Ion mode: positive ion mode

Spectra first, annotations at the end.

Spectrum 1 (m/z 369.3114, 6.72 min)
113.0700 [50] [C5H9N2O+]
114.0542 [427] [C5H8NO2+]
131.0810 [999] [C5H11N2O2+]
132.0838 [57]
369.3119 [870] [precursor]
Spectrum 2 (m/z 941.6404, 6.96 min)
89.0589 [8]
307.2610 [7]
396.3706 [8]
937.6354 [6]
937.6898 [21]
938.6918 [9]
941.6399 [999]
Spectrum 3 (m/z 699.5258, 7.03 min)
85.0997 [41]
87.0435 [36] [C4H7O2+]
89.0589 [488] [C4H9O2+]
90.0639 [38]
117.0899 [76] [C6H13O2+]
131.0701 [33] [C6H11O3+]
133.0855 [552] [C6H13O3+]
134.0893 [33]
141.1624 [29]
161.1152 [52]
177.1114 [357] [C8H17O4+]
178.1166 [47]
197.2276 [52]
221.1391 [180]
241.2523 [71] [C16H33O+]
265.1619 [101]
285.2789 [222] [C18H37O2+]
286.2844 [65]
309.1900 [81] [C14H29O7+]
329.3046 [192] [C20H41O3+]
330.3085 [54]
353.2188 [55]
397.2455 [55]
459.2830 [29]
503.3078 [120]
504.3106 [32]
655.4993 [37] [C34H71O11+]
699.5244 [999] [precursor]
Spectrum 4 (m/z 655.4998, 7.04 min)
85.1013 [45] [C6H13+]
87.0425 [31]
89.0588 [522] [C4H9O2+]
117.0908 [73] [C6H13O2+]
127.1444 [27]
131.0709 [43] [C6H11O3+]
133.0854 [623] [C6H13O3+]
134.0914 [37]
161.1152 [56]
175.0948 [37]
177.1121 [467] [C8H17O4+]
178.1157 [28]
197.2264 [45] [C14H29+]
221.1378 [178] [C10H21O5+]
241.2525 [59] [C16H33O+]
265.1651 [105] [C12H25O6+]
285.2801 [228]
286.2819 [51]
309.1914 [97] [C14H29O7+]
329.3055 [188] [C20H41O3+]
330.3086 [36]
347.2307 [27]
353.2161 [59] [C16H33O8+]
397.2466 [47]
459.2792 [185] [C20H43O11+]
523.4186 [29] [C28H59O8+]
567.4498 [27]
655.4984 [999] [precursor]
Spectrum 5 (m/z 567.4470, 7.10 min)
85.1004 [72] [C6H13+]
89.0589 [632] [C4H9O2+]
90.0617 [41]
111.1165 [42] [C8H15+]
113.1313 [33] [C8H17+]
117.0903 [85] [C6H13O2+]
127.1478 [61] [C9H19+]
133.0852 [695] [C6H13O3+]
134.0884 [57]
161.1167 [35] [C8H17O3+]
177.1119 [468] [C8H17O4+]
178.1156 [37]
197.2258 [75] [C14H29+]
221.1376 [164] [C10H21O5+]
241.2512 [73] [C16H33O+]
265.1660 [65]
283.1755 [42] [C12H27O7+]
285.2791 [288] [C18H37O2+]
286.2809 [57]
327.2014 [32] [C14H31O8+]
329.3046 [190] [C20H41O3+]
330.3064 [44]
371.2270 [274] [C16H35O9+]
372.2309 [50]
435.3657 [32] [C24H51O6+]
479.3939 [42] [C26H55O7+]
523.4229 [56]
567.4464 [999] [precursor]
Spectrum 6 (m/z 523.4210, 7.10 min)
85.1001 [151] [C6H13+]
87.0430 [42] [C4H7O2+]
89.0591 [989]
90.0620 [42]
99.1160 [69] [C7H15+]
111.1156 [49]
117.0895 [43]
127.1479 [83] [C9H19+]
133.0852 [861]
177.1120 [524]
197.2270 [130] [C14H29+]
221.1379 [142]
239.1490 [49] [C10H23O6+]
241.2533 [95] [C16H33O+]
265.1661 [60]
283.1754 [53] [C12H27O7+]
285.2802 [220]
286.2842 [50]
327.2019 [446] [C14H31O8+]
328.2061 [70]
329.3020 [171]
330.3078 [66]
435.3672 [47] [C24H51O6+]
479.3951 [54] [C26H55O7+]
523.4213 [999] [precursor]
Spectrum 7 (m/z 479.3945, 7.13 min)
85.1001 [117] [C6H13+]
89.0591 [951]
97.0998 [57]
99.1150 [72]
113.1320 [70] [C8H17+]
117.0898 [44]
127.1472 [68] [C9H19+]
133.0853 [882]
134.0893 [42]
141.1626 [50] [C10H21+]
177.1118 [440]
195.1235 [54]
197.2253 [107] [C14H29+]
221.1380 [79]
239.1460 [42]
241.2529 [97] [C16H33O+]
283.1753 [505] [C12H27O7+]
284.1785 [63]
285.2794 [258] [C18H37O2+]
329.3062 [114]
391.3413 [41] [C22H47O5+]
435.3667 [51] [C24H51O6+]
479.3940 [999] [precursor]
Spectrum 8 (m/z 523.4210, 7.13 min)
85.1006 [127] [C6H13+]
89.0589 [886]
97.1001 [45] [C7H13+]
113.1316 [60] [C8H17+]
117.0893 [59]
125.1331 [38] [C9H17+]
127.1488 [48] [C9H19+]
133.0846 [815]
134.0903 [48]
177.1122 [535]
178.1118 [39]
197.2264 [139] [C14H29+]
221.1390 [135]
239.1520 [43]
241.2507 [107]
265.1637 [46] [C12H25O6+]
281.1841 [39]
283.1750 [52] [C12H27O7+]
285.2807 [250]
286.2874 [42]
327.2011 [429] [C14H31O8+]
328.2021 [49]
329.3043 [146] [C20H41O3+]
435.3665 [64] [C24H51O6+]
479.3941 [61] [C26H55O7+]
489.2882 [184]
523.4216 [999] [precursor]
Spectrum 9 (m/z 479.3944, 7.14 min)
85.1001 [143] [C6H13+]
89.0588 [999]
90.0627 [42]
99.1158 [66] [C7H15+]
113.1323 [63] [C8H17+]
117.0916 [46] [C6H13O2+]
127.1463 [54]
133.0853 [818]
141.1627 [52] [C10H21+]
177.1121 [520]
195.1225 [55] [C8H19O5+]
197.2260 [102] [C14H29+]
221.1377 [73]
239.1483 [67] [C10H23O6+]
241.2511 [72] [C16H33O+]
283.1754 [573] [C12H27O7+]
284.1784 [68]
285.2786 [240] [C18H37O2+]
329.3054 [107] [C20H41O3+]
391.3408 [47] [C22H47O5+]
435.3728 [53]
479.3945 [946] [precursor]
Spectrum 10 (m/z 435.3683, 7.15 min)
85.1002 [109] [C6H13+]
89.0589 [720]
97.0993 [42]
99.1145 [51]
113.1324 [41] [C8H17+]
127.1469 [39]
133.0856 [593]
134.0884 [41]
141.1651 [31]
151.0955 [61] [C6H15O4+]
177.1117 [229]
195.1242 [38]
197.2258 [91] [C14H29+]
221.1366 [36]
239.1487 [519] [C10H23O6+]
240.1497 [30]
241.2521 [58]
285.2789 [131]
329.3061 [68]
391.3461 [46]
435.3686 [999] [precursor]
Spectrum 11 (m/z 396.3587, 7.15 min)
113.0702 [729] [C5H9N2O+]
114.0730 [53]
130.0969 [621] [C5H12N3O+]
131.0999 [33]
310.3102 [53] [C20H40NO+]
396.3586 [999] [precursor]
Spectrum 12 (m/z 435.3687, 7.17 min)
85.1009 [109] [C6H13+]
89.0589 [651]
90.0636 [31]
97.1002 [26] [C7H13+]
99.1179 [41]
113.1323 [42] [C8H17+]
117.0905 [26] [C6H13O2+]
127.1483 [34] [C9H19+]
133.0857 [613]
134.0881 [39]
151.0975 [53]
155.1782 [29] [C11H23+]
177.1117 [196]
195.1237 [51]
197.2258 [84] [C14H29+]
221.1382 [54]
239.1491 [512] [C10H23O6+]
240.1531 [44]
241.2518 [45]
285.2798 [185]
329.3050 [34]
391.3395 [38]
401.2359 [78]
435.3682 [999] [precursor]
Spectrum 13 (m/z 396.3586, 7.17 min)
113.0701 [614] [C5H9N2O+]
114.0726 [31]
129.0653 [43] [C5H9N2O2+]
130.0968 [557] [C5H12N3O+]
131.0999 [33]
310.3085 [40] [C20H40NO+]
396.3587 [999] [precursor]
Spectrum 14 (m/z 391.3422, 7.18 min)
85.1005 [133] [C6H13+]
89.0588 [655]
99.1160 [41] [C7H15+]
107.0702 [51] [C4H11O3+]
113.1309 [57]
127.1472 [47] [C9H19+]
133.0854 [504]
134.0886 [46]
141.1648 [44]
151.0969 [86] [C6H15O4+]
177.1112 [207]
195.1227 [777] [C8H19O5+]
196.1255 [54]
197.2276 [49]
285.2785 [61] [C18H37O2+]
391.3420 [999] [precursor]
Spectrum 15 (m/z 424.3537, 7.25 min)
85.1009 [55] [C6H13+]
113.0700 [374] [C5H9N2O+]
130.0959 [186]
141.0651 [468] [C6H9N2O2+]
158.0922 [827] [C6H12N3O2+]
159.0964 [56]
310.3137 [47]
396.3591 [40] [C23H46N3O2+]
424.3545 [999] [precursor]
Spectrum 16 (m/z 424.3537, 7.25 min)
113.0705 [153] [C5H9N2O+]
130.0974 [91] [C5H12N3O+]
141.0650 [261] [C6H9N2O2+]
158.0922 [694] [C6H12N3O2+]
159.0939 [38]
424.3538 [999] [precursor]
Spectrum 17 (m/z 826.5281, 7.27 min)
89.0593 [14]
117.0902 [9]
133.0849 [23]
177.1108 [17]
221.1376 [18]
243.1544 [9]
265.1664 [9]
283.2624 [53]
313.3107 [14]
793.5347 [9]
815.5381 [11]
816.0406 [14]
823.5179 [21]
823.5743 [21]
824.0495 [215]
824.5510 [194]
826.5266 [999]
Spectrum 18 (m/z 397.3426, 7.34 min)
113.0701 [47] [C5H9N2O+]
114.0542 [386] [C5H8NO2+]
131.0808 [999] [C5H11N2O2+]
132.0838 [49]
397.3425 [961] [precursor]
Spectrum 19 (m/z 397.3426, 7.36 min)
114.0542 [376] [C5H8NO2+]
131.0809 [999] [C5H11N2O2+]
132.0840 [51]
397.3428 [949] [precursor]
Spectrum 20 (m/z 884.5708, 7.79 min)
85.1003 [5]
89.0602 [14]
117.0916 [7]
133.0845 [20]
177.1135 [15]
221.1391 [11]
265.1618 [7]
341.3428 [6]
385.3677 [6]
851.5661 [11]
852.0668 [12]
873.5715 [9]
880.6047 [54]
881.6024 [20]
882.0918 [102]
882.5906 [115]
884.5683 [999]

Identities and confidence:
1 (369.3114): Best ion formula, uncertain: C21H41N2O3+.
2 (941.6404): Unassigned.
3 (699.5258): Ion C36H75O12+, likely [M+H]+ of C36H74O12; structure open.
Possible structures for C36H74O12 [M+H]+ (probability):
  CCCCCCCCCCCCCCOCCOCCOCCOCCOCCOCCOCCOCCOCCOCCOCCO, p=0.47
  something else, p=0.53
4 (655.4998): Ion C34H71O11+, likely [M+H]+ of C34H70O11; structure open. Likely class: Organooxygen compounds.
Possible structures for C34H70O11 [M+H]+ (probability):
  CCCCCCCCCCCCCCOCCOCCOCCOCCOCCOCCOCCOCCOCCOCCO, p=0.47
  something else, p=0.53
5 (567.4470): Ion C30H63O9+, likely [M+H]+ of C30H62O9; structure open. Likely class: Organooxygen compounds.
Possible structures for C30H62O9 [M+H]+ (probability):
  CCCCCCCCCCCCCCOCCOCCOCCOCCOCCOCCOCCOCCO, p=0.49
  something else, p=0.51
6 (523.4210): Ion C28H59O8+, likely [M+H]+ of C28H58O8; structure open. Likely class: Organooxygen compounds.
Possible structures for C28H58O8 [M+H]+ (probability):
  CCCCCCCCCCCCCCOCCOCCOCCOCCOCCOCCOCCO, p=0.45
  something else, p=0.55
7 (479.3945): Ion C26H55O7+, likely [M+H]+ of C26H54O7; structure open.
Possible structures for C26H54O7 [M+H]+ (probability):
  3,6,9,12,15,18-Hexaoxadotriacontan-1-ol, CCCCCCCCCCCCCCOCCOCCOCCOCCOCCOCCO, p=0.47
  something else, p=0.53
8 (523.4210): Ion C28H59O8+, likely [M+H]+ of C28H58O8; structure open. Likely class: Organooxygen compounds.
Possible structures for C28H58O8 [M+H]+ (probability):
  CCCCCCCCCCCCCCOCCOCCOCCOCCOCCOCCOCCO, p=0.45
  something else, p=0.55
9 (479.3944): Ion C26H55O7+, likely [M+H]+ of C26H54O7; structure open. Likely class: Organooxygen compounds.
Possible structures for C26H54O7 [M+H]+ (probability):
  3,6,9,12,15,18-Hexaoxadotriacontan-1-ol, CCCCCCCCCCCCCCOCCOCCOCCOCCOCCOCCO, p=0.47
  something else, p=0.53
10 (435.3683): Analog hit: Laureth-5 | CCCCCCCCCCCCOCCOCCOCCOCCOCCO | [M+H]+ | delta +28.0313 | +C2H4. Ion C24H51O6+, neutral C24H50O6. Most simply C2H4 more (chain two carbons longer, or two methyls), position undetermined. The scaffold is a hypothesis.
11 (396.3587): Ion C23H46N3O2+, likely [M+H]+ of C23H45N3O2; structure open.
Possible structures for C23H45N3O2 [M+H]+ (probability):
  CCCCCCCCCCCCCCCCCC(=O)NCCN1CCNC1=O (in silico), p=0.20
  something else, p=0.80
12 (435.3687): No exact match. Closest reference: Laureth-5, CCCCCCCCCCCCOCCOCCOCCOCCOCCO ([M+H]+ 407.3367), shifted by +28.0313 (+C2H4). Likely C24H50O6, observed as [M+H]+. Suggests C2H4 more (chain two carbons longer, or two methyls). The link is tentative.
13 (396.3586): Ion C23H46N3O2+, likely [M+H]+ of C23H45N3O2; structure open.
Possible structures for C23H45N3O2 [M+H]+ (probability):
  CCCCCCCCCCCCCCCCCC(=O)NCCN1CCNC1=O (in silico), p=0.20
  something else, p=0.80
14 (391.3422): Ion C22H47O5+, likely [M+H]+ of C22H46O5; structure open. Likely class: Organooxygen compounds.
Possible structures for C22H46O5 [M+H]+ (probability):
  2-[2-[2-(2-tetradecoxyethoxy)ethoxy]ethoxy]ethanol, CCCCCCCCCCCCCCOCCOCCOCCOCCO, p=0.48
  something else, p=0.52
15 (424.3537): Composition C24H46N3O3+; not identified further.
16 (424.3537): Composition C24H46N3O3+; not identified further.
17 (826.5281): No annotation.
18 (397.3426): Best ion formula, uncertain: C23H45N2O3+.
19 (397.3426): Best ion formula, uncertain: C23H45N2O3+.
20 (884.5708): No confident match or formula.
